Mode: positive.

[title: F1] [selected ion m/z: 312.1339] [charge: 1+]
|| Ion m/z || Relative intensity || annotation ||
|| 312.1339 || 16 || precursor ||
|| 266.1283 || 100 || C16H16N3O+ (CH2O2 lost) ||
|| 248.1180 || 14 || C16H14N3+ (CH2O2 + H2O lost) ||
|| 213.0656 || 28 || C12H9N2O2+ (C5H9NO lost) ||
|| 185.0707 || 45 || C11H9N2O+ ||
$$$$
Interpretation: Ion C17H18N3O3+, likely [M+H]+ of C17H17N3O3; structure open. Estimated probability 1.00. Retention 280 s.
Ranked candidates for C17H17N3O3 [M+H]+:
- 31% CC(C)C(NC(=O)c1cc2c(cn1)[nH]c1ccccc12)C(=O)O
- 9% CC(C)C(NC(=O)c1nccc2c1[nH]c1ccccc12)C(=O)O (in silico)
- 60% none of these

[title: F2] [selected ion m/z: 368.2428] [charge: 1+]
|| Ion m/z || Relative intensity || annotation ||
|| 285.1994 || 6 ||  ||
|| 261.8534 || 7 ||  ||
|| 150.8885 || 6 ||  ||
|| 104.1025 || 6 ||  ||
|| 74.0969 || 100 || C4H12N+ ||
|| 57.0703 || 11 || C4H9+ ||
$$$$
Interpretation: The ion is C20H34NO5+. Estimated probability 0.94. Retention 269 s.

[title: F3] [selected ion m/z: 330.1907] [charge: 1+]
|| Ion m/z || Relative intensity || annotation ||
|| 138.1277 || 17 || C9H16N+ ||
|| 133.0495 || 5 || C5H9O4+ ||
|| 123.1169 || 100 || C9H15+ ||
|| 116.0704 || 4 || C5H10NO2+ ||
|| 115.0391 || 25 || C5H7O3+ ||
|| 96.0808 || 5 || C6H10N+ ||
|| 95.0858 || 9 || C7H11+ ||
|| 82.0654 || 7 || C5H8N+ ||
|| 81.0703 || 71 || C6H9+ ||
|| 79.0546 || 5 || C6H7+ ||
|| 70.0656 || 6 || C4H8N+ ||
|| 69.0704 || 12 || C5H9+ ||
|| 67.0547 || 6 || C5H7+ ||
|| 58.0658 || 11 || C3H8N+ ||
|| 57.0704 || 6 || C4H9+ ||
|| 56.0501 || 20 || C3H6N+ ||
|| 55.0547 || 9 || C4H7+ ||
$$$$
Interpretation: Ion C16H28NO6+, likely [M+H]+ of C16H27NO6; structure open. Class: Fatty Acyls. Estimated probability 0.97. Retention 271 s.

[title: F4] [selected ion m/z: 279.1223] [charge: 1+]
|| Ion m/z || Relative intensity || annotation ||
|| 279.1230 || 12 || precursor ||
|| 133.0645 || 100 || C9H9O+ ||
|| 129.0548 || 28 || C6H9O3+ ||
|| 111.0441 || 18 || C6H7O2+ ||
|| 109.1011 || 16 || C8H13+ ||
|| 107.0861 || 9 || C8H11+ ||
|| 95.0859 || 41 || C7H11+ ||
|| 93.0704 || 8 || C7H9+ ||
|| 85.0288 || 6 || C4H5O2+ ||
|| 83.0495 || 27 || C5H7O+ ||
|| 81.0703 || 53 || C6H9+ ||
|| 81.0338 || 43 || C5H5O+ ||
|| 69.0704 || 6 || C5H9+ ||
|| 69.0341 || 31 || C4H5O+ ||
|| 67.0546 || 33 || C5H7+ ||
|| 57.0341 || 10 || C3H5O+ ||
|| 55.0549 || 10 || C4H7+ ||
$$$$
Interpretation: The ion is C15H19O5+. Estimated probability 1.00. Retention 274 s.

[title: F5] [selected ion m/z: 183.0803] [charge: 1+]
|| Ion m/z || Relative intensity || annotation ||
|| 183.0799 || 12 || precursor ||
|| 155.9745 || 4 ||  ||
|| 105.0337 || 100 || C7H5O+ benzoyl ||
|| 74.0969 || 10 ||  ||
$$$$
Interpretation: Benzophenone, O=C(c1ccccc1)c1ccccc1; C13H10O, [M+H]+. No standard was run. Class: Benzene and substituted derivatives. Estimated probability 0.95. Retention 279 s.
Ranked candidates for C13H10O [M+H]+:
- 95% Benzophenone, O=C(c1ccccc1)c1ccccc1
- 5% none of these

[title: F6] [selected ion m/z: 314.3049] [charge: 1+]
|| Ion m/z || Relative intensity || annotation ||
|| 314.3049 || 31 || precursor ||
|| 296.2944 || 100 || C19H38NO+ (H2O lost) ||
|| 268.0966 || 12 ||  ||
|| 100.0760 || 22 || C5H10NO+ ||
|| 86.0605 || 13 || C4H8NO+ ||
|| 57.0705 || 5 || C4H9+ ||
$$$$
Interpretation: Ion C19H40NO2+, likely [M+H]+ of C19H39NO2; structure open. Estimated probability 0.87. Retention 278 s.

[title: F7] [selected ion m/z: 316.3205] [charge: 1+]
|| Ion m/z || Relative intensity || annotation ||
|| 316.3204 || 100 || precursor ||
|| 106.0865 || 42 ||  ||
|| 88.0761 || 23 ||  ||
|| 85.1016 || 5 || C6H13+ ||
|| 71.0861 || 9 || C5H11+ ||
|| 70.0656 || 9 ||  ||
|| 57.0705 || 14 || C4H9+ ||
$$$$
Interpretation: The ion is C19H42NO2+. Estimated probability 1.00. Retention 268 s.

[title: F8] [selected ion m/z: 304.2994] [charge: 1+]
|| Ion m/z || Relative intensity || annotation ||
|| 304.2997 || 100 || precursor ||
|| 275.9677 || 4 ||  ||
|| 212.2372 || 36 || C14H30N+ (C7H8 lost) ||
|| 177.8932 || 5 ||  ||
|| 172.1220 || 6 ||  ||
|| 113.9390 || 5 ||  ||
|| 91.0546 || 98 || C7H7+ ||
|| 58.0657 || 37 || C3H8N+ ||
$$$$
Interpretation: Benzododecinium, CCCCCCCCCCCC[N+](C)(C)Cc1ccccc1 or a close isomer (C21H38N, [M]+). Class: Benzene and substituted derivatives. Estimated probability 0.97. Retention 278 s.
Ranked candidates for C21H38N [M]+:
- 97% Benzododecinium, CCCCCCCCCCCC[N+](C)(C)Cc1ccccc1
- 3% none of these

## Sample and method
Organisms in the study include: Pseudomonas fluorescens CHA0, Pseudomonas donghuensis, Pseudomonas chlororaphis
MS platform: Q Exactive HF
Preparation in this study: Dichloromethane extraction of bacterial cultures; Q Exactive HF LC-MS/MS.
Sample metadata: extract: dichloromethane
Dataset: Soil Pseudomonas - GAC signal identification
